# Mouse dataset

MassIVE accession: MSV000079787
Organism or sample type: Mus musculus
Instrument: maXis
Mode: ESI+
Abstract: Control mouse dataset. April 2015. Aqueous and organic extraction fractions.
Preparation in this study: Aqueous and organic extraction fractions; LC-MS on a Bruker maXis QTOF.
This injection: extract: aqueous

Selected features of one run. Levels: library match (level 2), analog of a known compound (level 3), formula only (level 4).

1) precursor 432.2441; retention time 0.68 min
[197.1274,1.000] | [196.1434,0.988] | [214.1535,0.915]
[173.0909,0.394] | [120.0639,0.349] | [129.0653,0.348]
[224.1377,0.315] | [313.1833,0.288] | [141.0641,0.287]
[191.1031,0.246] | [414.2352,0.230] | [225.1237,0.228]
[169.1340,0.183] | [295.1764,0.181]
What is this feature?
Assigned ions: 197.1274 C10H17N2O2+, 196.1434 C10H18N3O+. Ion C18H34N5O7+, likely [M+H]+ of C18H33N5O7; structure open.
Possible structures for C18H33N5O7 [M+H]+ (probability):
CC(C)CC(NC(=O)C(N)CCC(N)=O)C(=O)NC(C)C(=O)NC(C(=O)O)C(C)O (in silico): 0.12
CCC(C)C(NC(=O)C(N)CCC(N)=O)C(=O)NC(C)C(=O)NC(C(=O)O)C(C)O (in silico): 0.06
not listed: 0.82

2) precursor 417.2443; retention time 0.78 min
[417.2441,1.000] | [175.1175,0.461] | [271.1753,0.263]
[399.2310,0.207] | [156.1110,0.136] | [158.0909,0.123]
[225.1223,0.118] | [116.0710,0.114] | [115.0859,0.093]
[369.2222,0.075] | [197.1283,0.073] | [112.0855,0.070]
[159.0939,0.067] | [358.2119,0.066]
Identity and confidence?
Fragment formulas: 399.2310 C17H31N6O5+, 271.1753 C12H23N4O3+, 175.1175 C6H15N4O2+. Ion C17H33N6O6+, likely [M+H]+ of C17H32N6O6; structure open.

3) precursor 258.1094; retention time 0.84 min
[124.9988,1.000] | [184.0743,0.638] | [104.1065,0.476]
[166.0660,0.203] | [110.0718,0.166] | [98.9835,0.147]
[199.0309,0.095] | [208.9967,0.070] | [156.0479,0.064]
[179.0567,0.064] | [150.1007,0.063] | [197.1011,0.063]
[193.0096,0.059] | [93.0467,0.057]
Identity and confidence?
Assigned ions: 124.9988 C2H6O4P+, 104.1065 C5H14NO+, 98.9835 H4O4P+. The ion is C8H21NO6P+. Class: Glycerophospholipids.

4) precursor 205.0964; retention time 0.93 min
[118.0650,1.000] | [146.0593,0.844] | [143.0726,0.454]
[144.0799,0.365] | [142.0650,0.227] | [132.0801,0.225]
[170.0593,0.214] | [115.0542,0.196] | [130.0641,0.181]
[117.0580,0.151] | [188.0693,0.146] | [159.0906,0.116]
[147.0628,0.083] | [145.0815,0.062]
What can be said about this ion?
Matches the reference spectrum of Tryptophan. Formula C11H12N2O2, ion [M+H]+, structure O=C(O)C(N)Cc1c[nH]c2ccccc12.

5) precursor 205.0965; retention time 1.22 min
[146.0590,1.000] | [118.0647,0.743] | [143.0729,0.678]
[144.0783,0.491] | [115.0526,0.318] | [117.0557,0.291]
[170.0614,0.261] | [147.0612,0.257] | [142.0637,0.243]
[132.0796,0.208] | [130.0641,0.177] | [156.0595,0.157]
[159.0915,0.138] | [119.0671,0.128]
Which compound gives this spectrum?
C11H12N2O2, [M+H]+: Tryptophan or an isomer (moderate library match). NC(Cc1c[nH]c2ccccc12)C(=O)O

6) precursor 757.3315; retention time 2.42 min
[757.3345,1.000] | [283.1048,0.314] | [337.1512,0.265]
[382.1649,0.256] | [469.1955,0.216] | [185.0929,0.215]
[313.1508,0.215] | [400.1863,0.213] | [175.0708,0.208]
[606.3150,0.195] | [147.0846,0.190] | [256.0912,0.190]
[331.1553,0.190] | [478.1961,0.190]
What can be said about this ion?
Not annotated.

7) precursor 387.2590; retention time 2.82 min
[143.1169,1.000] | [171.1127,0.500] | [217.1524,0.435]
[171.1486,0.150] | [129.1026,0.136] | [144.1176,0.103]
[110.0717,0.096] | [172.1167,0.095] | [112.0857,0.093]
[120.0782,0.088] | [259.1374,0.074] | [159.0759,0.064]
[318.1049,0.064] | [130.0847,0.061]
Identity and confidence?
Ion C18H35N4O5+, likely [M+H]+ of C18H34N4O5; structure open. Class: Polypeptides.
Possible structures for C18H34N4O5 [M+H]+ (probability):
CC(N)C(=O)NC(C(=O)NC(C(=O)NC(C(=O)O)C(C)C)C(C)C)C(C)C (in silico): 0.16
not listed: 0.84

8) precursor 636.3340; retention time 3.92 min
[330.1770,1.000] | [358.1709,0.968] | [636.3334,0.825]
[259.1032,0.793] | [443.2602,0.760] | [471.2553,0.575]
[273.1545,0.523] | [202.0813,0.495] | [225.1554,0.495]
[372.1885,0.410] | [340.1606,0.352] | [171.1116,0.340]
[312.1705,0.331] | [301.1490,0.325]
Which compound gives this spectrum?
Main product ions: 358.1709 C14H24N5O6+, 273.1545 C11H21N4O4+, 259.1032 C9H15N4O5+. Ion C29H46N7O9+, likely [M+H]+ of C29H45N7O9; structure open. Class: Polypeptides.

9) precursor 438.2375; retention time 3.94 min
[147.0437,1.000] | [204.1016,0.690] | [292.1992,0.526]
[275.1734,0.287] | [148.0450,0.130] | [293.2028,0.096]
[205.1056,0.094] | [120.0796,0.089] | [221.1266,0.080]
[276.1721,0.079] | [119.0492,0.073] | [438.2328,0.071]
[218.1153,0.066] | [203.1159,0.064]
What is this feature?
Formula C25H31N3O4, ion [M+H]+. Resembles Dicoumaroyl Spermidine (O=C(C=Cc1ccc(O)cc1)NCCCCNCCCNC(=O)C=Cc1ccc(O)cc1) but not peak for peak; possibly an isomer. Compound class: Benzenoids > Benzene and substituted derivatives.

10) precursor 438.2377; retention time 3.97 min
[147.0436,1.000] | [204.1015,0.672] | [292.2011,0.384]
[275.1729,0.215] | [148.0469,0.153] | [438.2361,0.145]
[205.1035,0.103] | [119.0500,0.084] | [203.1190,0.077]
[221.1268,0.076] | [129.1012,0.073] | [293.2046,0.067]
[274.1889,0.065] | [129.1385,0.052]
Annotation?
Peaks explained: 292.2011 C16H26N3O2+, 275.1729 C16H23N2O2+, 204.1015 C12H14NO2+, 147.0436 C9H7O2+. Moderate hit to Dicoumaroyl Spermidine, O=C(C=Cc1ccc(O)cc1)NCCCCNCCCNC(=O)C=Cc1ccc(O)cc1; C25H31N3O4 as [M+H]+. The formula is firmer than the structure. (Benzenoids / Benzene and substituted derivatives)

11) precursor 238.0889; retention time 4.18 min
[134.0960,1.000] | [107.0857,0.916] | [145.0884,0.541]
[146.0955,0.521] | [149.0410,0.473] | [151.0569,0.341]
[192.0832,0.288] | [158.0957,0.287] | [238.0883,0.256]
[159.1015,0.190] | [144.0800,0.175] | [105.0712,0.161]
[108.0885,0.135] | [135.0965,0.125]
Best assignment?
Ion C12H16NO2S+, likely [M+H]+ of C12H15NO2S; structure open. Class: Carboxylic acids and derivatives.
Possible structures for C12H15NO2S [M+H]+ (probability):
2-(3,4-dimethylphenyl)-1,3-thiazolidine-4-carboxylic acid, Cc1ccc(C2NC(C(=O)O)CS2)cc1C: 0.16
2-(3,5-dimethylphenyl)-1,3-thiazolidine-4-carboxylic acid, Cc1cc(C)cc(C2NC(C(=O)O)CS2)c1: 0.16
not listed: 0.68

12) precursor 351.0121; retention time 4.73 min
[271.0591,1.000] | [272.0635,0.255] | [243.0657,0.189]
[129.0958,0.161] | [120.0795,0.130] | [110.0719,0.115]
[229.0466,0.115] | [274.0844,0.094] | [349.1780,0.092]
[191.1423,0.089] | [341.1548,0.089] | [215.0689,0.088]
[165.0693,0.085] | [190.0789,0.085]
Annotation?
Unknown.

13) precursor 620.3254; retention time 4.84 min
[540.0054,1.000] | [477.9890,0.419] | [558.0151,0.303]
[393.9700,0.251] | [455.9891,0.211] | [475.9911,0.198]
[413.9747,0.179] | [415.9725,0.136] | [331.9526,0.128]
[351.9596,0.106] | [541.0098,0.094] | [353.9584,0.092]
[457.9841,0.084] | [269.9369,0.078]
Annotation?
No annotation.

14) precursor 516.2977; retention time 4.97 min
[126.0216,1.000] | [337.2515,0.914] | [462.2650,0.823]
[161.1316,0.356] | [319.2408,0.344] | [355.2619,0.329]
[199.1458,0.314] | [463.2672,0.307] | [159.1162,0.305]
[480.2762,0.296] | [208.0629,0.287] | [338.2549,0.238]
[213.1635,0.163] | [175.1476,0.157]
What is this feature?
Ion C26H46NO7S+, likely [M+H]+ of C26H45NO7S; structure open. Class: Steroids and steroid derivatives.
Possible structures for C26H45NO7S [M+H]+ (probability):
taurohyocholic acid, CC(CCC(=O)NCCS(=O)(=O)O)C1CCC2C3C(O)C(O)C4CC(O)CCC4(C)C3CCC12C: 0.30
CC(CCC(=O)NCCS(=O)(=O)O)C1CCC2C3(O)CCC4CC(O)CCC4(C)C3CC(O)C12C: 0.05
CC(CCC(=O)NCCS(=O)(=O)O)C1CCC2C3CC(O)C4CC(O)CCC4(C)C3CC(O)C12C: 0.03
not listed: 0.62

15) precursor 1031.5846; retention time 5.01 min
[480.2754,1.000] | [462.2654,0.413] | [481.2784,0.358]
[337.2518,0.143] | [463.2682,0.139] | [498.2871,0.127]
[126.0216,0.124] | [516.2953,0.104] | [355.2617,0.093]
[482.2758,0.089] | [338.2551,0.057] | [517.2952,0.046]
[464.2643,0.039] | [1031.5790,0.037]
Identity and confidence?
The ion is C52H91N2O14S2+. Class: Steroids and steroid derivatives.
Possible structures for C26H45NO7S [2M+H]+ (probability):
taurohyocholic acid, CC(CCC(=O)NCCS(=O)(=O)O)C1CCC2C3C(O)C(O)C4CC(O)CCC4(C)C3CCC12C: 0.30
not listed: 0.70

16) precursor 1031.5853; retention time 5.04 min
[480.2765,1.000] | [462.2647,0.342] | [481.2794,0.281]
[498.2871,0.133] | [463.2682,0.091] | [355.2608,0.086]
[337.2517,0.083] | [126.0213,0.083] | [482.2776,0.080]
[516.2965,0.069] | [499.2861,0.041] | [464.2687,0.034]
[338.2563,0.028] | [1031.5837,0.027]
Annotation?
Fragments: 482.2776 C22H44NO8S+, 355.2608 C24H35O2+, 126.0213 C2H8NO3S+. The ion is C52H91N2O14S2+. Class: Steroids and steroid derivatives.
Possible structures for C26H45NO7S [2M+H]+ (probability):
taurohyocholic acid, CC(CCC(=O)NCCS(=O)(=O)O)C1CCC2C3C(O)C(O)C4CC(O)CCC4(C)C3CCC12C: 0.30
not listed: 0.70

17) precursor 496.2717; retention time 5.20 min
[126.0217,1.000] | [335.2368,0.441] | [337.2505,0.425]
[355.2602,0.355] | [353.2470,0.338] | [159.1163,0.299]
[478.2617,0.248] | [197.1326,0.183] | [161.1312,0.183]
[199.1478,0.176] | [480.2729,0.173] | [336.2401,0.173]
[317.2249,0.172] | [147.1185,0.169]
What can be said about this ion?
The ion is C26H42NO6S+. Class: Steroids and steroid derivatives.

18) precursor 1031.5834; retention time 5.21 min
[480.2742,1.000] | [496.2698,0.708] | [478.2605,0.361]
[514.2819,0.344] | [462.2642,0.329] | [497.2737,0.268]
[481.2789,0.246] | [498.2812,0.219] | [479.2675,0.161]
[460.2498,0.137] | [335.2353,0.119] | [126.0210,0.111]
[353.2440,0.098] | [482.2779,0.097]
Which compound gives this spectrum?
The ion is C52H91N2O14S2+. Class: Steroids and steroid derivatives.
Possible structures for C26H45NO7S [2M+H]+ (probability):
taurohyocholic acid, CC(CCC(=O)NCCS(=O)(=O)O)C1CCC2C3C(O)C(O)C4CC(O)CCC4(C)C3CCC12C: 0.30
Taurocholic acid, CC(CCC(=O)NCCS(=O)(=O)O)C1CCC2C3C(O)CC4CC(O)CCC4(C)C3CC(O)C12C: 0.13
not listed: 0.57

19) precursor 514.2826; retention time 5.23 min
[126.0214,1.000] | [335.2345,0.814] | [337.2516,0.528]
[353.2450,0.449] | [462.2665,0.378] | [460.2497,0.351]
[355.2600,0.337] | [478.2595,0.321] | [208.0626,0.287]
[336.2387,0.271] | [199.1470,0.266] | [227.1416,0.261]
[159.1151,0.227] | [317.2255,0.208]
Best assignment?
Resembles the [M+H-H2O]+ spectrum of taurohyocholic acid (CC(CCC(=O)NCCS(=O)(=O)O)C1CCC2C3C(O)C(O)C4CC(O)CCC4(C)C3CCC12C, m/z 498.2884); the precursor differs by +O. Ion formula C26H44NO7S+. Treat the relationship as a lead only. Co-elutes with 18, which gives this ion as a fragment: possibly formed in the source.

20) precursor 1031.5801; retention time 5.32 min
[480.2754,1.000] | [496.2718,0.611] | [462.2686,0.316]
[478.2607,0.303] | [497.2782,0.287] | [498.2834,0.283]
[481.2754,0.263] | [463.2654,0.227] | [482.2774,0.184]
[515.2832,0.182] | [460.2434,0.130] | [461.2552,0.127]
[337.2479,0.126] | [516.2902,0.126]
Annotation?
The ion is C52H91N2O14S2+. Class: Steroids and steroid derivatives.
Possible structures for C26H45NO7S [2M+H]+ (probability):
taurohyocholic acid, CC(CCC(=O)NCCS(=O)(=O)O)C1CCC2C3C(O)C(O)C4CC(O)CCC4(C)C3CCC12C: 0.30
Taurocholic acid, CC(CCC(=O)NCCS(=O)(=O)O)C1CCC2C3C(O)CC4CC(O)CCC4(C)C3CC(O)C12C: 0.13
not listed: 0.57

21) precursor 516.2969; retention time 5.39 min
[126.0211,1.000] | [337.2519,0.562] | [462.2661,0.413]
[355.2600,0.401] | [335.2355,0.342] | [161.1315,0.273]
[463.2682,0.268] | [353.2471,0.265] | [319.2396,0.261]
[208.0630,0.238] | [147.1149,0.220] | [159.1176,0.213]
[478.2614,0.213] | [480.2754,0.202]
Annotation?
Fragments: 337.2519 C24H33O+, 126.0211 C2H8NO3S+. Ion C26H46NO7S+, likely [M+H]+ of C26H45NO7S; structure open. Class: Steroids and steroid derivatives.
Possible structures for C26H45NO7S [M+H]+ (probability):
taurohyocholic acid, CC(CCC(=O)NCCS(=O)(=O)O)C1CCC2C3C(O)C(O)C4CC(O)CCC4(C)C3CCC12C: 0.30
CC(CCC(=O)NCCS(=O)(=O)O)C1CCC2C3(O)CCC4CC(O)CCC4(C)C3CC(O)C12C: 0.05
CC(CCC(=O)NCCS(=O)(=O)O)C1CCC2C3CC(O)C4CC(O)CCC4(C)C3CC(O)C12C: 0.03
not listed: 0.62

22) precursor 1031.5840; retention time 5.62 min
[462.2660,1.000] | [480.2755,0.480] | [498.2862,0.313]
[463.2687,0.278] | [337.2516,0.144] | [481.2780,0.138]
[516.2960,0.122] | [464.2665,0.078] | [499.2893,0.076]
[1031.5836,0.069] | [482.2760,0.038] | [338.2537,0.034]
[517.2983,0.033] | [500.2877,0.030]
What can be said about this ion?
The ion is C52H91N2O14S2+. Class: Steroids and steroid derivatives.

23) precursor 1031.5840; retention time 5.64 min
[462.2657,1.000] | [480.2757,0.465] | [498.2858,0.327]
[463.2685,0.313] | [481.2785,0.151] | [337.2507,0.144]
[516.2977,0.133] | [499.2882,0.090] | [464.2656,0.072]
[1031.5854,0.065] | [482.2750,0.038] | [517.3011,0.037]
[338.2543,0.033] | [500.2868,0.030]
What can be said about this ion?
The ion is C52H91N2O14S2+. Class: Steroids and steroid derivatives.

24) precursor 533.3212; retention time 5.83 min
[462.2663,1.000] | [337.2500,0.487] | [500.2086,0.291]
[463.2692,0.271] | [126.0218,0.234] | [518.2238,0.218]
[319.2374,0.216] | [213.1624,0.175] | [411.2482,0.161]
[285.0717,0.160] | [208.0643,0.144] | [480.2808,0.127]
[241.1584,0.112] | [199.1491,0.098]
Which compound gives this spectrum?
C26H45NO7S, [M+NH4]+: Taurocholic acid or an isomer (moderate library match). CC(CCC(=O)NCCS(=O)(=O)O)C1CCC2C3C(O)CC4CC(O)CCC4(C)C3CC(O)C12C. Compound class: Steroids and steroid derivatives.

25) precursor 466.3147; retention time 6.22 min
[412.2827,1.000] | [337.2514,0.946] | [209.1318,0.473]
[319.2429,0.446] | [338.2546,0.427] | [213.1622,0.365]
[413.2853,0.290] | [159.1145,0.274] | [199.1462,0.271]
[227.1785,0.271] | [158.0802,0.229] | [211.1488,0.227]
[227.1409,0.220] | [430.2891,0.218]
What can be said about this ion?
C26H43NO6, [M+H]+: glycocholic acid or an isomer (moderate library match). CC(CCC(=O)NCC(=O)O)C1CCC2C3C(O)CC4CC(O)CCC4(C)C3CC(O)C12C Ambiguous: glycohyocholic acid (CC(CCC(=O)NCC(=O)O)C1CCC2C3C(O)C(O)C4CC(O)CCC4(C)C3CCC12C) fits too. Class: Lipids and lipid-like molecules > Steroids and steroid derivatives.

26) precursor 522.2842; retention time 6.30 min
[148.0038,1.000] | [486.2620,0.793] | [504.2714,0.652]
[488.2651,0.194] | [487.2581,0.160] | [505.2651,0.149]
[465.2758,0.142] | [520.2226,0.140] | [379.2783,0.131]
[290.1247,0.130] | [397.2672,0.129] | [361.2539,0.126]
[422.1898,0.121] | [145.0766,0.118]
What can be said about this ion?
The ion is C26H45NNaO6S+. Class: Steroids and steroid derivatives.
Possible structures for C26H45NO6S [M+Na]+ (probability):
Taurodeoxycholic acid, CC(CCC(=O)NCCS(=O)(=O)O)C1CCC2C3CCC4CC(O)CCC4(C)C3CC(O)C12C: 0.11
not listed: 0.89

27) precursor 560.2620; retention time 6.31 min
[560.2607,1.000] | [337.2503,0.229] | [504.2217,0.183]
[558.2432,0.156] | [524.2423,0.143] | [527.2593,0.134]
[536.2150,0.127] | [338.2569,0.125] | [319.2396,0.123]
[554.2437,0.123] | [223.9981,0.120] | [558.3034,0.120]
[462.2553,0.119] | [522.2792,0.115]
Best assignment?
Unknown.

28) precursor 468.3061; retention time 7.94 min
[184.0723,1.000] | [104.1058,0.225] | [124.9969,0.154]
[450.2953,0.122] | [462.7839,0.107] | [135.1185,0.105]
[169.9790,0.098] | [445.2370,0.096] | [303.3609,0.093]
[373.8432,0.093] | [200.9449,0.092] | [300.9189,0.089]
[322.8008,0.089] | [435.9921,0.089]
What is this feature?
[M+H]+ of LPC 14:0, C22H46NO7P (rule-based lipid annotation).

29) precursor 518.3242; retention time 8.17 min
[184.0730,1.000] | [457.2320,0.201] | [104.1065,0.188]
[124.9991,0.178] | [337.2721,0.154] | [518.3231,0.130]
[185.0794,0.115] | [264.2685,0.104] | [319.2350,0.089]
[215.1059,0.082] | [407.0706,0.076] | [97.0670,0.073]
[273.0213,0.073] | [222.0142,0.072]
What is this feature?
lysophosphatidylcholine; LPC 18:3; C26H48NO7P; [M+H]+.

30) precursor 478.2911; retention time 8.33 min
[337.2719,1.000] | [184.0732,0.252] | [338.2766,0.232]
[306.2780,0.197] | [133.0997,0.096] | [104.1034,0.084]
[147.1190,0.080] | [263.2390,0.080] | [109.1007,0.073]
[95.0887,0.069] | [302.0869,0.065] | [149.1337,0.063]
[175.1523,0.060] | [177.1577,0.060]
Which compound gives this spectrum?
The ion is C23H45NO7P+.
